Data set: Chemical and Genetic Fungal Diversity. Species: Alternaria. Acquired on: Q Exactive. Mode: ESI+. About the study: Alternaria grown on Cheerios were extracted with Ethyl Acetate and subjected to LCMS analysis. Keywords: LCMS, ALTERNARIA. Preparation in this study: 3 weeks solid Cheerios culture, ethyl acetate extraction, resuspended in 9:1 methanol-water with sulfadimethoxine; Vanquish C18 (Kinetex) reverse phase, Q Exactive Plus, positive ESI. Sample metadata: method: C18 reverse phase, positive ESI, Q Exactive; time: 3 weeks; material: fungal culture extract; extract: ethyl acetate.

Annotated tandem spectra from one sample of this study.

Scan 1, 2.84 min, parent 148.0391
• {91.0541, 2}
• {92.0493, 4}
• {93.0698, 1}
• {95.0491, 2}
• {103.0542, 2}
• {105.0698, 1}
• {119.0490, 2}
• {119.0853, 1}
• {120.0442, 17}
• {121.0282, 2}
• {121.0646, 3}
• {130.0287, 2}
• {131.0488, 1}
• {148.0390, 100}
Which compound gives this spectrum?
Ion formula C8H6NO2+; adduct and structure open.
Fragment ions: m/z 92.0493 C6H6N+ (loss of C2O2); m/z 120.0442 C7H6NO+ (loss of CO); m/z 121.0282 C7H5O2+ (loss of HCN); m/z 148.0390 C8H6NO2+ precursor
Possible structures for C8H5NO2 [M+H]+ (probability): 22% Isatin, O=C1C(O)=Nc2ccccc21; 9% Phthalimide, O=C1N=C(O)c2ccccc21; 69% other

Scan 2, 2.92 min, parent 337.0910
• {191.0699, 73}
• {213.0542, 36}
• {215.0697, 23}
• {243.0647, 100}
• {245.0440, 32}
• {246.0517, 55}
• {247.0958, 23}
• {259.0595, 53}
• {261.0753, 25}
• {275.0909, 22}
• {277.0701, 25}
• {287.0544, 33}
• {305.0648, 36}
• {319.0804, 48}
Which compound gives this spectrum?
Ion formula C16H17O8+; adduct and structure open.
Fragment ions: m/z 191.0699 C11H11O3+; m/z 213.0542 C13H9O3+; m/z 215.0697 C13H11O3+; m/z 243.0647 C14H11O4+ (loss of C2H6O4); m/z 245.0440 C13H9O5+ (loss of C3H8O3); m/z 246.0517 C13H10O5+•; m/z 247.0958 C14H15O4+ (loss of C2H2O4); m/z 259.0595 C14H11O5+ (loss of C2H6O3); m/z 261.0753 C14H13O5+ (loss of C2H4O3); m/z 275.0909 C15H15O5+ (loss of CH2O3); m/z 277.0701 C14H13O6+ (loss of C2H4O2); m/z 287.0544 C15H11O6+ (loss of CH6O2); m/z 305.0648 C15H13O7+ (loss of CH4O); m/z 319.0804 C16H15O7+ (loss of H2O)

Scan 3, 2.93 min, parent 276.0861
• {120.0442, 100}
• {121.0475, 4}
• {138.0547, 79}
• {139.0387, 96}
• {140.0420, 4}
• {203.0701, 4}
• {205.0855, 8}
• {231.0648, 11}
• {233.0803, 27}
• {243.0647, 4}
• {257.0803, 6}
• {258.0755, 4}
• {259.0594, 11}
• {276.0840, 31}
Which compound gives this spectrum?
Likely formula C14H13NO5 ([M+H]+, ion C14H14NO5+).
Fragment ions: m/z 120.0442 C7H6NO+; m/z 138.0547 C7H8NO2+; m/z 139.0387 C7H7O3+; m/z 203.0701 C12H11O3+ (loss of C2H3NO2); m/z 205.0855 C12H13O3+ (loss of C2HNO2); m/z 231.0648 C13H11O4+ (loss of CH3NO); m/z 233.0803 C13H13O4+ (loss of HNCO); m/z 258.0755 C14H12NO4+ (loss of H2O); m/z 259.0594 C14H11O5+ (loss of NH3); m/z 276.0840 C14H14NO5+ precursor

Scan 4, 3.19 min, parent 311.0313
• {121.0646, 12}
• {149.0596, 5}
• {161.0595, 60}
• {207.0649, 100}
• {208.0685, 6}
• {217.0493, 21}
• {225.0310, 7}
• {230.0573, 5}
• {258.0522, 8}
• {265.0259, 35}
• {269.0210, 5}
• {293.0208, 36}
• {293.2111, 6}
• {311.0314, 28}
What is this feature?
Likely formula C14H11ClO6 ([M+H]+, ion C14H12ClO6+).
Fragment ions: m/z 121.0646 C8H9O+; m/z 149.0596 C9H9O2+; m/z 161.0595 C10H9O2+; m/z 207.0649 C11H11O4+; m/z 217.0493 C12H9O4+ (loss of C2H3ClO2); m/z 225.0310 C11H10ClO3+ (loss of C3H2O3); m/z 265.0259 C13H10ClO4+ (loss of CH2O2); m/z 269.0210 C12H10ClO5+ (loss of C2H2O); m/z 293.0208 C14H10ClO5+ (loss of H2O); m/z 311.0314 C14H12ClO6+ precursor

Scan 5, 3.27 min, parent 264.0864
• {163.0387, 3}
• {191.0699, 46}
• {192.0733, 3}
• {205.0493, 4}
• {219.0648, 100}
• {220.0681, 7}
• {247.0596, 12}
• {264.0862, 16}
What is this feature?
Best ion formula, uncertain: C13H14NO5+.
Fragment ions: m/z 191.0699 C11H11O3+ (loss of C2H3NO2); m/z 205.0493 C11H9O4+ (loss of C2H5NO); m/z 219.0648 C12H11O4+ (loss of CH3NO); m/z 247.0596 C13H11O5+ (loss of NH3); m/z 264.0862 C13H14NO5+ precursor

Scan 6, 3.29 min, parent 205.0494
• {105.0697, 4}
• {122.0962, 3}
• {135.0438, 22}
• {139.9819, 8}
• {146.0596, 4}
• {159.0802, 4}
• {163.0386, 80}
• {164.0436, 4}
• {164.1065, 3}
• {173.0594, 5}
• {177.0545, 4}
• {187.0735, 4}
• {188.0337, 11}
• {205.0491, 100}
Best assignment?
Ion formula C11H9O4+; adduct and structure open.
Fragment ions: m/z 105.0697 C8H9+ (loss of C3O4); m/z 135.0438 C8H7O2+ (loss of C3H2O2); m/z 163.0386 C9H7O3+ (loss of C2H2O); m/z 177.0545 C10H9O3+ (loss of CO); m/z 205.0491 C11H9O4+ precursor

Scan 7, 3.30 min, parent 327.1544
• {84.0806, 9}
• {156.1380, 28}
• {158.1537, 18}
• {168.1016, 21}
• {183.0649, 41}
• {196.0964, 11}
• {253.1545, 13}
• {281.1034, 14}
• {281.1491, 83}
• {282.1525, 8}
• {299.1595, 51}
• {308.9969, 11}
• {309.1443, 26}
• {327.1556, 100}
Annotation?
Ion formula C15H23N2O6+; adduct and structure open.
Fragment ions: m/z 84.0806 C5H10N+; m/z 156.1380 C9H18NO+; m/z 158.1537 C9H20NO+; m/z 168.1016 C9H14NO2+; m/z 183.0649 C9H11O4+; m/z 196.0964 C10H14NO3+; m/z 253.1545 C13H21N2O3+ (loss of C2H2O3); m/z 281.1491 C14H21N2O4+ (loss of CH2O2); m/z 299.1595 C14H23N2O5+ (loss of CO); m/z 309.1443 C15H21N2O5+ (loss of H2O); m/z 327.1556 C15H23N2O6+ precursor

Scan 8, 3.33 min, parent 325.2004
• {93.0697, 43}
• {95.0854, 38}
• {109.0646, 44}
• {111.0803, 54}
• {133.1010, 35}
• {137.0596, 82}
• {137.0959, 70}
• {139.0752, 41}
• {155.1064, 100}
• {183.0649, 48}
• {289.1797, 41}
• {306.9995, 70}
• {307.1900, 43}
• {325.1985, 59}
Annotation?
Ion formula C18H29O5+; adduct and structure open.
Fragment ions: m/z 93.0697 C7H9+; m/z 95.0854 C7H11+; m/z 109.0646 C7H9O+; m/z 111.0803 C7H11O+; m/z 133.1010 C10H13+; m/z 137.0596 C8H9O2+; m/z 137.0959 C9H13O+; m/z 139.0752 C8H11O2+; m/z 155.1064 C9H15O2+; m/z 183.0649 C9H11O4+; m/z 289.1797 C18H25O3+ (loss of 2 H2O); m/z 307.1900 C18H27O4+ (loss of H2O); m/z 325.1985 C18H29O5+ precursor

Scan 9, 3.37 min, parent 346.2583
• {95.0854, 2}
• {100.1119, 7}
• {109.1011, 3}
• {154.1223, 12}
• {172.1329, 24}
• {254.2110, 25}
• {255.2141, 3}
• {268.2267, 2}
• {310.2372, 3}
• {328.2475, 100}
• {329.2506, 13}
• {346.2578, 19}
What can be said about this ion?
Likely formula C18H35NO5 ([M+H]+, ion C18H36NO5+).
Fragment ions: m/z 100.1119 C6H14N+; m/z 154.1223 C9H16NO+; m/z 172.1329 C9H18NO2+; m/z 254.2110 C15H28NO2+ (loss of C3H8O3); m/z 328.2475 C18H34NO4+ (loss of H2O); m/z 346.2578 C18H36NO5+ precursor

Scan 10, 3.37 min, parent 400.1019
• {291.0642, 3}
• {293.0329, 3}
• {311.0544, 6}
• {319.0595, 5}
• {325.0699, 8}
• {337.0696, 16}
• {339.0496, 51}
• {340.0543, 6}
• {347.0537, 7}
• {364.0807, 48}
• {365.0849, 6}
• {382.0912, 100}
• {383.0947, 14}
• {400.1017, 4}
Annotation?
Likely formula C20H17NO8 ([M+H]+, ion C20H18NO8+).
Fragment ions: m/z 311.0544 C17H11O6+ (loss of C3H7NO2); m/z 319.0595 C19H11O5+ (loss of CH7NO3); m/z 325.0699 C18H13O6+ (loss of C2H5NO2); m/z 337.0696 C19H13O6+ (loss of CH5NO2); m/z 339.0496 C18H11O7+ (loss of C2H7NO); m/z 347.0537 C20H11O6+ (loss of 2 H2O + NH3); m/z 364.0807 C20H14NO6+ (loss of 2 H2O); m/z 382.0912 C20H16NO7+ (loss of H2O); m/z 400.1017 C20H18NO8+ precursor

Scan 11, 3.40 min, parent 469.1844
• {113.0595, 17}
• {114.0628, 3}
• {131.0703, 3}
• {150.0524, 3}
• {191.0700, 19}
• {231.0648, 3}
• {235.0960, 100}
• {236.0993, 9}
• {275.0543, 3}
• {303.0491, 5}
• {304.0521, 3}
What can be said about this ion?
Ion formula C26H29O8+; adduct and structure open.
Fragment ions: m/z 113.0595 C6H9O2+; m/z 191.0700 C11H11O3+; m/z 235.0960 C13H15O4+; m/z 303.0491 C15H11O7+

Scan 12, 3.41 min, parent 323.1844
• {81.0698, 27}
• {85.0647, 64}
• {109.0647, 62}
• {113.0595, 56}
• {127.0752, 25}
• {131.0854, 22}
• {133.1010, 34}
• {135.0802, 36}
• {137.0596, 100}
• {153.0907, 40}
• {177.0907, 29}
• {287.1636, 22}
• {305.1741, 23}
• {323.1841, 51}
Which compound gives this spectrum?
Formula only (level 4): ion C18H27O5+; adduct uncertain.
Fragment ions: m/z 81.0698 C6H9+; m/z 85.0647 C5H9O+; m/z 109.0647 C7H9O+; m/z 113.0595 C6H9O2+; m/z 127.0752 C7H11O2+; m/z 131.0854 C10H11+; m/z 133.1010 C10H13+; m/z 135.0802 C9H11O+; m/z 137.0596 C8H9O2+; m/z 153.0907 C9H13O2+; m/z 177.0907 C11H13O2+; m/z 287.1636 C18H23O3+ (loss of 2 H2O); m/z 305.1741 C18H25O4+ (loss of H2O); m/z 323.1841 C18H27O5+ precursor
